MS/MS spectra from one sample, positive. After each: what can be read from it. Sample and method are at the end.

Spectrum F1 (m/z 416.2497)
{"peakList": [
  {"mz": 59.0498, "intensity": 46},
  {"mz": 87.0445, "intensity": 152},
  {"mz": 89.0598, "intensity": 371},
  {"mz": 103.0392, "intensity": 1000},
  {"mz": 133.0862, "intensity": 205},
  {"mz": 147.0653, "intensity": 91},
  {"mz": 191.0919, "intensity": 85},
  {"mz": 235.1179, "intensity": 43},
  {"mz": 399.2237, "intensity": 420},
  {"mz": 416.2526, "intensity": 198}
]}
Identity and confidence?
Ion C17H38NO10+, likely [M+NH4]+ of C17H34O10; structure open. tR 2.9 min.
Peaks:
59.0498: C3H7O+
87.0445: C4H7O2+
89.0598: C4H9O2+
103.0392: C4H7O3+
147.0653: C6H11O4+
191.0919: C8H15O5+
399.2237: C17H35O10+
416.2526: precursor
Possible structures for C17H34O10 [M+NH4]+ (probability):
COC(=O)COCCOCCOCCOCCOCCOCCOCCO (0.37)
O=C(O)CCOCCOCCOCCOCCOCCOCCOCCO (0.07)
none of these (0.56)

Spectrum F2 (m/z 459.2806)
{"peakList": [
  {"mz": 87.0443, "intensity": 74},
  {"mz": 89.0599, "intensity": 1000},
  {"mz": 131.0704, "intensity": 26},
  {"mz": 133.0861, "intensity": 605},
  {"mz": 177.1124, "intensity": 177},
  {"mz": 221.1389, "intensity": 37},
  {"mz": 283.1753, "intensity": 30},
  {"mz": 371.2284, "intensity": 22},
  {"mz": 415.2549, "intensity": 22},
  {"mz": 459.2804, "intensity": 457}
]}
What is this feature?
Formula C20H42O11, ion [M+H]+. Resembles decaethylene glycol (C(COCCOCCOCCOCCOCCOCCO)OCCOCCOCCO) but not peak for peak; possibly an isomer. Compound class: Organic oxygen compounds > Organooxygen compounds. tR 2.9 min.
Peaks:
87.0443: C4H7O2+
89.0599: C4H9O2+
131.0704: C6H11O3+
221.1389: C10H21O5+
283.1753: C12H27O7+
371.2284: C16H35O9+
415.2549: C18H39O10+
459.2804: precursor

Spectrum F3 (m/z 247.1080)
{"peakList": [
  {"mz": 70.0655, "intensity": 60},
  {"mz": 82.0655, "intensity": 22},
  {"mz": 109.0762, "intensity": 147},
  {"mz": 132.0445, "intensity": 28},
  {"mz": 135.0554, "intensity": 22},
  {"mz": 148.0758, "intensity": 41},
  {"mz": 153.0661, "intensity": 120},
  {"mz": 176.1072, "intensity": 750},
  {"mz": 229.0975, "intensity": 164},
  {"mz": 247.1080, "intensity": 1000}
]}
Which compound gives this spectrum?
Ion C13H15N2O3+, likely [M+H]+ of C13H14N2O3; structure open. tR 3.0 min.
Peaks:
70.0655: C4H8N+
109.0762: C6H9N2+
148.0758: C9H10NO+
153.0661: C7H9N2O2+
176.1072: C11H14NO+
229.0975: C13H13N2O2+
247.1080: precursor

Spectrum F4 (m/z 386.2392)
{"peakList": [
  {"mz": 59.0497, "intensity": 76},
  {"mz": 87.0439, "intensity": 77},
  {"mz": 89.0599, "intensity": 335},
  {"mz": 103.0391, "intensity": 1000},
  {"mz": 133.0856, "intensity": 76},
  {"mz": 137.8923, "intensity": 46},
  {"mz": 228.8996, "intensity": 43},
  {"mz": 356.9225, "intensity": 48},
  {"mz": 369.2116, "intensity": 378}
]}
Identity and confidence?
Ion C16H36NO9+, likely [M+NH4]+ of C16H32O9; structure open. tR 3.1 min.
Peaks:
59.0497: C3H7O+
87.0439: C4H7O2+
89.0599: C4H9O2+
103.0391: C4H7O3+
369.2116: C16H33O9+

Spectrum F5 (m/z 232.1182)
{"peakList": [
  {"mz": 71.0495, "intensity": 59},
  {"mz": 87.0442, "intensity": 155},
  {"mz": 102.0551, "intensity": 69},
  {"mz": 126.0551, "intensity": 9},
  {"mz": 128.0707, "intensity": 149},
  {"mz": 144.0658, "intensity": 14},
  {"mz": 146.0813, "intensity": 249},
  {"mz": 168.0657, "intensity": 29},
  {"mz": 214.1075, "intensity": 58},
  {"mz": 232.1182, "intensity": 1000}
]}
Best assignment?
Ion formula C10H18NO5+; adduct and structure open. Likely class: Carboxylic acids and derivatives. tR 3.1 min.
Peaks:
71.0495: C4H7O+
87.0442: C4H7O2+
102.0551: C4H8NO2+
128.0707: C6H10NO2+
144.0658: C6H10NO3+
146.0813: C6H12NO3+
168.0657: C8H10NO3+
214.1075: C10H16NO4+
232.1182: precursor

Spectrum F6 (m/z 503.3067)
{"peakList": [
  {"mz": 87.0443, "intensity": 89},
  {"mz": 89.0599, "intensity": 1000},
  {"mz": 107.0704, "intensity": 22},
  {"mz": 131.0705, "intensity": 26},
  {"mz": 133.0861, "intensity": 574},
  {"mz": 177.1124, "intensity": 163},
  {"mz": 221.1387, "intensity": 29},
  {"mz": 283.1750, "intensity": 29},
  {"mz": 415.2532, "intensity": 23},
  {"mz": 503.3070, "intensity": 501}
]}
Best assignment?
Level 2: undecaethylene glycol | C22H46O12 | [M+H]+ | OCCOCCOCCOCCOCCOCCOCCOCCOCCOCCOCCO. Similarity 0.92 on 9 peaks. tR 3.1 min.
Peaks:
87.0443: C4H7O2+
89.0599: C4H9O2+ (piece *CCOCCO)
107.0704: C4H11O3+ (piece *OCCOCCO)
131.0705: C6H11O3+
221.1387: C10H21O5+ (piece *CCOCCOCCOCCOCCO)
283.1750: C12H27O7+ (piece *OCCOCCOCCOCCOCCOCCO)
503.3070: precursor

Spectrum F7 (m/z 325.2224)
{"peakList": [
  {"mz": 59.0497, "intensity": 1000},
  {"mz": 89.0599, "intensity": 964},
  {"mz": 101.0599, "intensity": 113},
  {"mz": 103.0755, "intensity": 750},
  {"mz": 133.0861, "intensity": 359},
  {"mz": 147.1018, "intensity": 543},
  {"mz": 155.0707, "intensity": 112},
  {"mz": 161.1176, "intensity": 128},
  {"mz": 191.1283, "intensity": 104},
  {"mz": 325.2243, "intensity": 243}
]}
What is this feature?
Ion C15H33O7+, likely [M+H]+ of C15H32O7; structure open. Likely class: Organooxygen compounds. tR 3.2 min.
Peaks:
59.0497: C3H7O+
89.0599: C4H9O2+
101.0599: C5H9O2+
103.0755: C5H11O2+
147.1018: C7H15O3+
155.0707: C8H11O3+
161.1176: C8H17O3+
191.1283: C9H19O4+
325.2243: precursor
Possible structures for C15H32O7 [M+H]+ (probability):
OCCCOCCCOCCCOCCOCCOCCO (in silico) (0.06)
CCOCCOCCOCCOCCOCCOCCOC (0.05)
COCCOCCCOCCOCCOCCOCCOC (in silico) (0.03)
none of these (0.86)

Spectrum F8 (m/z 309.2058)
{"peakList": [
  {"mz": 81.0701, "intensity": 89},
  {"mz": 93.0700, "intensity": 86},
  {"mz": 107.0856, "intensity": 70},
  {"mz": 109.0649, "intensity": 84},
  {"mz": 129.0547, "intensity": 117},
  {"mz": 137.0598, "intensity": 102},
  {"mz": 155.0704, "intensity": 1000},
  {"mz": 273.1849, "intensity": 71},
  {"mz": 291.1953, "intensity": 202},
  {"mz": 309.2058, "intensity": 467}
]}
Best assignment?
Tentative composition C18H29O4+. tR 3.2 min.
Peaks:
81.0701: C6H9+
93.0700: C7H9+
107.0856: C8H11+
109.0649: C7H9O+
129.0547: C6H9O3+
137.0598: C8H9O2+
155.0704: C8H11O3+
273.1849: C18H25O2+
291.1953: C18H27O3+
309.2058: precursor

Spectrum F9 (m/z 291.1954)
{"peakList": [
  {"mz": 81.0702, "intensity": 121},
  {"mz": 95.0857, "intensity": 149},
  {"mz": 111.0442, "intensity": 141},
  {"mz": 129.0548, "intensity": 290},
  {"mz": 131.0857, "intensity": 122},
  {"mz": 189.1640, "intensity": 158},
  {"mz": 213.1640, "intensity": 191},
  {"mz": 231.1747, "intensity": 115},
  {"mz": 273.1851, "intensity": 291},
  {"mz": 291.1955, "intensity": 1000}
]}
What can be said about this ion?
Ion formula C18H27O3+; adduct and structure open. Co-elutes with F8, which gives this ion as a fragment: possibly formed in the source. tR 3.2 min.
Peaks:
81.0702: C6H9+
95.0857: C7H11+
111.0442: C6H7O2+
129.0548: C6H9O3+
131.0857: C10H11+
189.1640: C14H21+
213.1640: C16H21+
231.1747: C16H23O+
273.1851: C18H25O2+
291.1955: precursor

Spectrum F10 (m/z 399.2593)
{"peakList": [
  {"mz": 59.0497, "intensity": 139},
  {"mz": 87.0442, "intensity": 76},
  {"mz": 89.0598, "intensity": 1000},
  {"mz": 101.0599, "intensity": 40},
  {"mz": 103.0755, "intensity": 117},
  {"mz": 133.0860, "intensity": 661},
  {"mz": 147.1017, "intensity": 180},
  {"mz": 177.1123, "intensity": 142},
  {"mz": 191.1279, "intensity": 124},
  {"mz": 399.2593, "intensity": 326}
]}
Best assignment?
Ion formula C18H39O9+; adduct and structure open. tR 3.2 min.
Peaks:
59.0497: C3H7O+
87.0442: C4H7O2+
89.0598: C4H9O2+
103.0755: C5H11O2+
147.1017: C7H15O3+
191.1279: C9H19O4+
399.2593: precursor

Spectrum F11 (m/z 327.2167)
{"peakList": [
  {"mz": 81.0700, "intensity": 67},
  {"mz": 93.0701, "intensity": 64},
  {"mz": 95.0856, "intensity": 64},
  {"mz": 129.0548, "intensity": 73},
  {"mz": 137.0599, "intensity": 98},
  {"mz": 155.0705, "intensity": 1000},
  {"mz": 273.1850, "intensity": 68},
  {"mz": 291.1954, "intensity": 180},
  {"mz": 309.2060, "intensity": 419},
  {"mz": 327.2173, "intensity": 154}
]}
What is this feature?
Ion formula C18H31O5+; adduct and structure open. tR 3.3 min.
Peaks:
81.0700: C6H9+
93.0701: C7H9+
95.0856: C7H11+
129.0548: C6H9O3+
137.0599: C8H9O2+
155.0705: C8H11O3+
273.1850: C18H25O2+
291.1954: C18H27O3+
309.2060: C18H29O4+
327.2173: precursor

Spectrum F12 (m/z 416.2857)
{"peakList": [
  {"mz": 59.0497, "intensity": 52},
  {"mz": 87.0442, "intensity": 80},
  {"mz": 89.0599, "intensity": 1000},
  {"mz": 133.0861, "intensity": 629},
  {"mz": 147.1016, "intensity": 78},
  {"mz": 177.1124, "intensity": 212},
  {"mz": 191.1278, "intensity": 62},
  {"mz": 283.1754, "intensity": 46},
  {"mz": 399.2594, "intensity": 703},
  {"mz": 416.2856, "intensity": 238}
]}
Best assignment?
Ion C18H42NO9+, likely [M+NH4]+ of C18H38O9; structure open. tR 3.3 min.
Peaks:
59.0497: C3H7O+
87.0442: C4H7O2+
89.0599: C4H9O2+
147.1016: C7H15O3+
191.1278: C9H19O4+
283.1754: C12H27O7+
399.2594: C18H39O9+
416.2856: precursor
Possible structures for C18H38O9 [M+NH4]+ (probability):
CC(O)COC(C)COCCOCCOCCOCCOCCOCCO (in silico) (0.13)
COCCOCCOCCOCCOCCOCCOCCOCCCO (0.05)
COCCOCCOCCOCCOCCOCCOCCOCCOC (0.05)
CC(CO)OCC(C)OCCOCCOCCOCCOCCOCCO (in silico) (0.03)
none of these (0.74)

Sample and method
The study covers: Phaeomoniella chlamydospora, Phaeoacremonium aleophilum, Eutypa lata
Instrument: Q Exactive
Sample metadata: material: fungal culture extract
Study: Fungal Siderophores
